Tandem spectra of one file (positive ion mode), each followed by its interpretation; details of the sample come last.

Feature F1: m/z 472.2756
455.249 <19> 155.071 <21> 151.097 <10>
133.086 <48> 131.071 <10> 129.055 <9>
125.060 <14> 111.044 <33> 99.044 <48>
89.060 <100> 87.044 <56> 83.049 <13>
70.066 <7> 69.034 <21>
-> The ion is C20H42NO11+. (p = 0.97). Observed at 150 s.
Peak assignments: 455.249: C20H39O11+ loss of NH3; 155.071: C8H11O3+; 151.097: C6H15O4+; 133.086: C6H13O3+; 131.071: C6H11O3+; 129.055: C6H9O3+; 125.060: C7H9O2+; 111.044: C6H7O2+; 99.044: C5H7O2+; 89.060: C4H9O2+; 87.044: C4H7O2+; 83.049: C5H7O+; 69.034: C4H5O+

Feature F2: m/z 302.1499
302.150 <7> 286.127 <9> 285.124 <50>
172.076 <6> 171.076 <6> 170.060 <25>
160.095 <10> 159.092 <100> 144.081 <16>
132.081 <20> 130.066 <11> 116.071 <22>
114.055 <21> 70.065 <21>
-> Level 3: C16H19N3O3 | [M+H]+ | trp-pro or isomer | C1CCN(C(=O)C(N)Cc2c[nH]c3ccccc23)C1C(=O)O. (Organic acids and derivatives / Carboxylic acids and derivatives). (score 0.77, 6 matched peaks). Observed at 151 s.
Peak assignments: 302.150: precursor; 285.124: C16H17N2O3+ loss of NH3; 170.060: C11H8NO+ loss of C5H12N2O2; 159.092: C10H11N2+ loss of C6H9NO3; 144.081: C10H10N+ loss of C6H10N2O3; 132.081: C9H10N+ loss of C7H10N2O3

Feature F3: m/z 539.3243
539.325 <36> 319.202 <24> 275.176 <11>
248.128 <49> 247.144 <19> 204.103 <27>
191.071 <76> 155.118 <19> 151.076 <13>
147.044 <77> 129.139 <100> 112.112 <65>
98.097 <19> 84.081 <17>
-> Ion C30H43N4O5+, likely [M+H]+ of C30H42N4O5; structure open. (p = 0.96). Observed at 155 s.
Peak assignments: 539.325: precursor; 319.202: C18H27N2O3+; 275.176: C16H23N2O2+; 248.128: C14H18NO3+; 247.144: C14H19N2O2+; 204.103: C12H14NO2+; 191.071: C11H11O3+; 155.118: C8H15N2O+; 151.076: C9H11O2+; 147.044: C9H7O2+; 129.139: C7H17N2+; 112.112: C7H14N+; 98.097: C6H12N+; 84.081: C5H10N+
Possible structures for C30H42N4O5 [M+H]+ (probability): COc1ccc(C=CC(=O)N2CCCCNCCCNC(c3ccc(O)cc3)CC(=O)NCCC2)cc1OC (in silico) 0.13; not listed 0.87

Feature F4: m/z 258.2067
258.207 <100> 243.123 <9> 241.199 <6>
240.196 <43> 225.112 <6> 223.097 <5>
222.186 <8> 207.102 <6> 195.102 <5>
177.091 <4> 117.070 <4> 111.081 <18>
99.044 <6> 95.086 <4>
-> Ion C14H28NO3+, likely [M+H]+ of C14H27NO3; structure open. (p = 0.96). Observed at 155 s.
Peak assignments: 258.207: precursor; 240.196: C14H26NO2+ loss of H2O; 222.186: C14H24NO+ loss of 2 H2O; 117.070: C9H9+ loss of C5H19NO3; 111.081: C7H11O+ loss of C7H17NO2; 99.044: C5H7O2+ loss of C9H21NO; 95.086: C7H11+ loss of C7H17NO3

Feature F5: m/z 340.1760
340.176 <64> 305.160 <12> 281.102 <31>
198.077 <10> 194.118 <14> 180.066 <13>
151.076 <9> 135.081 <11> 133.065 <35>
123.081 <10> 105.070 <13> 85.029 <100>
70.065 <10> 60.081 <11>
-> The ion is C17H26NO6+. (p = 1.00). Observed at 156 s.
Peak assignments: 340.176: precursor; 281.102: C14H17O6+ loss of C3H9N; 198.077: C9H12NO4+ loss of C8H14O2; 194.118: C11H16NO2+ loss of C6H10O4; 180.066: C9H10NO3+ loss of C8H16O3; 151.076: C9H11O2+ loss of C8H15NO4; 135.081: C9H11O+; 133.065: C9H9O+; 123.081: C8H11O+; 105.070: C8H9+; 85.029: C4H5O2+; 70.065: C4H8N+; 60.081: C3H10N+

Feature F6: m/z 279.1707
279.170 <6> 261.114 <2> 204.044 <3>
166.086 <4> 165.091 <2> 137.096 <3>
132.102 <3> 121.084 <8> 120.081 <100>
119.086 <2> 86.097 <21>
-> H-Phe-Leu-OH, C15H22N2O3, [M+H]+, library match (level 2). SMILES CC(C)CC(NC(=O)C(N)Cc1ccccc1)C(=O)O Alternative with the same formula: Phenylalanylisoleucine (CCC(C)C(NC(=O)C(N)Cc1ccccc1)C(=O)O). (Organic acids and derivatives > Carboxylic acids and derivatives). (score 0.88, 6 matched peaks). Observed at 157 s.
Peak assignments: 279.170: precursor; 132.102: C6H14NO2+ loss of C9H9NO; 120.081: C8H10N+ loss of C7H13NO3; 86.097: C5H12N+ loss of C10H11NO3

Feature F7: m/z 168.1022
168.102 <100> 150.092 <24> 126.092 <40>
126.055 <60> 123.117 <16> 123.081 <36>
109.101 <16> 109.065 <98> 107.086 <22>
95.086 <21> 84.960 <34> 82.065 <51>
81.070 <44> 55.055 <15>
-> The ion is C9H14NO2+. (p = 0.99). Observed at 158 s.
Peak assignments: 168.102: precursor; 150.092: C9H12NO+ loss of H2O; 126.092: C7H12NO+ loss of C2H2O; 126.055: C6H8NO2+ loss of C3H6; 123.081: C8H11O+ loss of CH3NO; 109.101: C8H13+ loss of CHNO2; 109.065: C7H9O+ loss of C2H5NO; 107.086: C8H11+ loss of CH3NO2; 95.086: C7H11+ loss of C2H3NO2; 82.065: C5H8N+ loss of C4H6O2; 81.070: C6H9+ loss of C3H5NO2; 55.055: C4H7+ loss of C5H7NO2

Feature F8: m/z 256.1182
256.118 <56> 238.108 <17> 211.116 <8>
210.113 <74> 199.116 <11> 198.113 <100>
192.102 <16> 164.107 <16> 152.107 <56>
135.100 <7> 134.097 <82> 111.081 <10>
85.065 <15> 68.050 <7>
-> Ion C12H18NO5+, likely [M+H]+ of C12H17NO5; structure open. (p = 0.96). Observed at 159 s.
Peak assignments: 256.118: precursor; 238.108: C12H16NO4+ loss of H2O; 210.113: C11H16NO3+ loss of CH2O2; 198.113: C10H16NO3+ loss of C2H2O2; 192.102: C11H14NO2+ loss of CH2O2 + H2O; 164.107: C10H14NO+ loss of C2H4O4; 152.107: C9H14NO+ loss of C3H4O4; 134.097: C9H12N+ loss of C3H6O5; 111.081: C7H11O+ loss of C5H7NO4; 85.065: C5H9O+ loss of C7H9NO4; 68.050: C4H6N+ loss of C8H12O5

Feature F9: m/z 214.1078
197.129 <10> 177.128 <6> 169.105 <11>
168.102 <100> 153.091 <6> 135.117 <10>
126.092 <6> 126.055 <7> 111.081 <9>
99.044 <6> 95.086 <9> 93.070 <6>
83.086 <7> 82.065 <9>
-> Ion C10H16NO4+, likely [M+H]+ of C10H15NO4; structure open. Likely class: Carboxylic acids and derivatives. (p = 0.91). Observed at 159 s.
Peak assignments: 168.102: C9H14NO2+ loss of CH2O2; 153.091: C9H13O2+ loss of CH3NO2; 126.092: C7H12NO+ loss of C3H4O3; 126.055: C6H8NO2+ loss of C4H8O2; 111.081: C7H11O+ loss of C3H5NO3; 99.044: C5H7O2+ loss of C5H9NO2; 95.086: C7H11+ loss of C3H5NO4; 93.070: C7H9+ loss of C3H7NO4; 83.086: C6H11+ loss of C4H5NO4; 82.065: C5H8N+ loss of C5H8O4
Possible structures for C10H15NO4 [M+H]+ (probability): kainic acid, C=C(C)C1CNC(C(=O)O)C1CC(=O)O 0.35; CC1(C)OC(=O)CC2C(C(=O)O)NCC21 0.10; not listed 0.55

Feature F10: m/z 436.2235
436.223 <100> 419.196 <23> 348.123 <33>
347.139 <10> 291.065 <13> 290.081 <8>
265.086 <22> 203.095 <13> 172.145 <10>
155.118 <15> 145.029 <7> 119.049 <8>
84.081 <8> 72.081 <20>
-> Ion C25H30N3O4+, likely [M+H]+ of C25H29N3O4; structure open. (p = 0.92). Observed at 161 s.
Peak assignments: 436.223: precursor; 419.196: C25H27N2O4+ loss of NH3; 348.123: C21H18NO4+ loss of C4H12N2; 347.139: C21H19N2O3+ loss of C4H11NO; 291.065: C18H11O4+ loss of C7H19N3; 290.081: C18H12NO3+ loss of C7H18N2O; 265.086: C17H13O3+ loss of C8H17N3O; 203.095: C12H13NO2+•; 172.145: C8H18N3O+; 155.118: C8H15N2O+; 145.029: C9H5O2+; 119.049: C8H7O+; 84.081: C5H10N+; 72.081: C4H10N+
Possible structures for C25H29N3O4 [M+H]+ (probability): Cadabicine, O=C1C=Cc2ccc(O)c(c2)Oc2ccc(cc2)C=CC(=O)NCCCNCCCCN1 0.19; O=C1C=Cc2ccc(cc2)Oc2cc(ccc2O)C=CC(=O)NCCCNCCCCN1 (in silico) 0.06; not listed 0.75

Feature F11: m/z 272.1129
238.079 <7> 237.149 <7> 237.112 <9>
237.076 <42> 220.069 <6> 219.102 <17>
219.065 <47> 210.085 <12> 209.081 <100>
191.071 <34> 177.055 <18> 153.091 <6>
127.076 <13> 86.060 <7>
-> Ion C12H18NO6+, likely [M+NH4]+ of C12H14O6; structure open. (p = 0.96). Observed at 161 s.
Peak assignments: 237.076: C12H13O5+ loss of H2O + NH3; 219.065: C12H11O4+ loss of 2 H2O + NH3; 209.081: C11H13O4+ loss of CH5NO2; 191.071: C11H11O3+ loss of CH7NO3; 177.055: C10H9O3+ loss of C2H9NO3; 153.091: C9H13O2+ loss of C3H5NO4; 127.076: C7H11O2+ loss of C5H7NO4

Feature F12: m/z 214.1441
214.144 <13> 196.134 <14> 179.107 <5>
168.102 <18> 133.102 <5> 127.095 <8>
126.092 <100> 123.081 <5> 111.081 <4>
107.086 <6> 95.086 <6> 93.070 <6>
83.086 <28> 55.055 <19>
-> The ion is C11H20NO3+. (p = 0.96). Observed at 162 s.
Peak assignments: 214.144: precursor; 196.134: C11H18NO2+ loss of H2O; 179.107: C11H15O2+ loss of H2O + NH3; 168.102: C9H14NO2+ loss of C2H6O; 133.102: C10H13+ loss of CH7NO3; 126.092: C7H12NO+ loss of C4H8O2; 123.081: C8H11O+ loss of C3H9NO2; 111.081: C7H11O+ loss of C4H9NO2; 107.086: C8H11+ loss of C3H9NO3; 95.086: C7H11+ loss of C4H9NO3; 93.070: C7H9+ loss of C4H11NO3; 83.086: C6H11+ loss of C5H9NO3; 55.055: C4H7+ loss of C7H13NO3

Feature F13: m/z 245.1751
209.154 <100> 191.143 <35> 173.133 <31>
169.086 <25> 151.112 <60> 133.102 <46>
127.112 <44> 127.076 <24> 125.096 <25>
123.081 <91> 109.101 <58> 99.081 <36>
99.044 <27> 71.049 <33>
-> Formula C13H24O4 ([M+H]+), rings plus double bonds: 2. No structure assigned. Observed at 163 s.
Peak assignments: 209.154: C13H21O2+ loss of 2 H2O; 191.143: C13H19O+ loss of 3 H2O; 173.133: C13H17+ loss of H8O4; 151.112: C10H15O+ loss of C3H10O3; 133.102: C10H13+ loss of C3H12O4; 127.112: C8H15O+ loss of C5H10O3; 127.076: C7H11O2+ loss of C6H14O2; 125.096: C8H13O+ loss of C5H12O3; 123.081: C8H11O+ loss of C5H14O3; 109.101: C8H13+ loss of C5H12O4; 99.081: C6H11O+ loss of C7H14O3; 99.044: C5H7O2+ loss of C8H18O2; 71.049: C4H7O+ loss of C9H18O3

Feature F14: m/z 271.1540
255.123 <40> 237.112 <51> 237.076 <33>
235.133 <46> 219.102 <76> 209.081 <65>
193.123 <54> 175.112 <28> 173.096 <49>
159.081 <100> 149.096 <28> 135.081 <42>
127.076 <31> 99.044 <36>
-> The ion is C14H23O5+. (p = 0.91). Observed at 164 s.
Peak assignments: 255.123: C13H19O5+ loss of CH4; 237.112: C13H17O4+ loss of CH6O; 235.133: C14H19O3+ loss of 2 H2O; 219.102: C13H15O3+ loss of CH8O2; 209.081: C11H13O4+ loss of C3H10O; 193.123: C12H17O2+ loss of C2H6O3; 175.112: C12H15O+ loss of C2H8O4; 173.096: C12H13O+ loss of C2H10O4; 159.081: C11H11O+ loss of C3H12O4; 149.096: C10H13O+ loss of C4H10O4; 135.081: C9H11O+ loss of C5H12O4; 127.076: C7H11O2+ loss of C7H12O3; 99.044: C5H7O2+ loss of C9H16O3

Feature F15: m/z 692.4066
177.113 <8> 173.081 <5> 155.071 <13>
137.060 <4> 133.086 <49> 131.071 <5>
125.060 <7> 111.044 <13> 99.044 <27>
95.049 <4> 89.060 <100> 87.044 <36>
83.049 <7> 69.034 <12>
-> Ion C30H62NO16+, likely [M+NH4]+ of C30H58O16; structure open. (p = 0.97). Observed at 170 s.
Peak assignments: 177.113: C8H17O4+; 173.081: C8H13O4+; 155.071: C8H11O3+; 133.086: C6H13O3+; 131.071: C6H11O3+; 125.060: C7H9O2+; 111.044: C6H7O2+; 99.044: C5H7O2+; 95.049: C6H7O+; 89.060: C4H9O2+; 87.044: C4H7O2+; 83.049: C5H7O+; 69.034: C4H5O+

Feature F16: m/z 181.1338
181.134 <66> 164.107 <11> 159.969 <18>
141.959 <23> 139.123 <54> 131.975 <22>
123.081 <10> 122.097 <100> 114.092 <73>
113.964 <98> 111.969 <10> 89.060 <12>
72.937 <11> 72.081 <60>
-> Ion C10H17N2O+, likely [M+H]+ of C10H16N2O; structure open. (p = 1.00). Observed at 171 s.
Peak assignments: 181.134: precursor; 164.107: C10H14NO+ loss of NH3; 139.123: C8H15N2+ loss of C2H2O; 123.081: C8H11O+ loss of C2H6N2; 122.097: C8H12N+ loss of C2H5NO; 114.092: C6H12NO+ loss of C4H5N; 72.081: C4H10N+ loss of C6H7NO
Possible structures for C10H16N2O [M+H]+ (probability): CC(=O)NCCCCn1cccc1 (in silico) 0.18; not listed 0.82

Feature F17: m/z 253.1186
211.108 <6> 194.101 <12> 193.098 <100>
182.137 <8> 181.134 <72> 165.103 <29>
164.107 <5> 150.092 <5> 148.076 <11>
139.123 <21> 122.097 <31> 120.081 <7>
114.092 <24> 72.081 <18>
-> Ion C12H17N2O4+, likely [M+H]+ of C12H16N2O4; structure open. (p = 0.97). Observed at 171 s.
Peak assignments: 211.108: C10H15N2O3+ loss of C2H2O; 193.098: C10H13N2O2+ loss of C2H4O2; 181.134: C10H17N2O+ loss of C2O3; 165.103: C9H13N2O+ loss of C3H4O3; 164.107: C10H14NO+ loss of C2H3NO3; 150.092: C9H12NO+ loss of C3H5NO3; 148.076: C9H10NO+ loss of C3H7NO3; 139.123: C8H15N2+ loss of C4H2O4; 122.097: C8H12N+ loss of C4H5NO4; 120.081: C8H10N+ loss of C4H7NO4; 114.092: C6H12NO+ loss of C6H5NO3; 72.081: C4H10N+ loss of C8H7NO4
Possible structures for C12H16N2O4 [M+H]+ (probability): CC(=O)NCCCCn1c(C=O)ccc1C(=O)O (in silico) 0.22; not listed 0.78

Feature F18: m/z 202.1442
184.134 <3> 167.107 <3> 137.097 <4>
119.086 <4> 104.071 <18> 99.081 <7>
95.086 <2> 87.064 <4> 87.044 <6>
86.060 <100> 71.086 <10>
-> C10H19NO3, [M+H]+: GABA-C6:0 or an isomer (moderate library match). CCCCCC(=O)NCCCC(=O)O. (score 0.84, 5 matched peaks). Observed at 178 s.
Peak assignments: 104.071: C4H10NO2+ loss of C6H10O; 99.081: C6H11O+ loss of C4H9NO2; 87.044: C4H7O2+ loss of C6H13NO; 86.060: C4H8NO+ loss of C6H12O2

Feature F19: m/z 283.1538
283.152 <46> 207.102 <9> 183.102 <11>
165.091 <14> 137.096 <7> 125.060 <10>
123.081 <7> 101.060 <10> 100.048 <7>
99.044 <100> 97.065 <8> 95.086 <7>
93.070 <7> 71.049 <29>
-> The ion is C15H23O5+. (p = 0.99). Observed at 181 s.
Peak assignments: 283.152: precursor; 207.102: C12H15O3+ loss of C3H8O2; 183.102: C10H15O3+ loss of C5H8O2; 165.091: C10H13O2+ loss of C5H10O3; 137.096: C9H13O+ loss of C6H10O4; 125.060: C7H9O2+ loss of C8H14O3; 123.081: C8H11O+ loss of C7H12O4; 101.060: C5H9O2+ loss of C10H14O3; 99.044: C5H7O2+ loss of C10H16O3; 97.065: C6H9O+ loss of C9H14O4; 95.086: C7H11+ loss of C8H12O5; 93.070: C7H9+ loss of C8H14O5; 71.049: C4H7O+

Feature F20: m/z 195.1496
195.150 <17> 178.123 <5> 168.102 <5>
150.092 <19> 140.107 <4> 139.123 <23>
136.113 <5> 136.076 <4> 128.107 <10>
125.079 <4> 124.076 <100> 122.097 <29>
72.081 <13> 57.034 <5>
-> Ion formula probably C11H19N2O+. (p = 0.88). Observed at 185 s.
Peak assignments: 195.150: precursor; 178.123: C11H16NO+ loss of NH3; 150.092: C9H12NO+ loss of C2H7N; 140.107: C8H14NO+ loss of C3H5N; 139.123: C8H15N2+ loss of C3H4O; 136.113: C9H14N+ loss of C2H5NO; 136.076: C8H10NO+ loss of C3H9N; 128.107: C7H14NO+ loss of C4H5N; 124.076: C7H10NO+ loss of C4H9N; 122.097: C8H12N+ loss of C3H7NO; 72.081: C4H10N+ loss of C7H9NO; 57.034: C3H5O+ loss of C8H14N2

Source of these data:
Source: Homo sapiens
Mass spectrometer: Q Exactive
Study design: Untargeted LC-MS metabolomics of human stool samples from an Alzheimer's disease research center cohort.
Material: stool
Dataset: U19 Stanford ADRC Samples
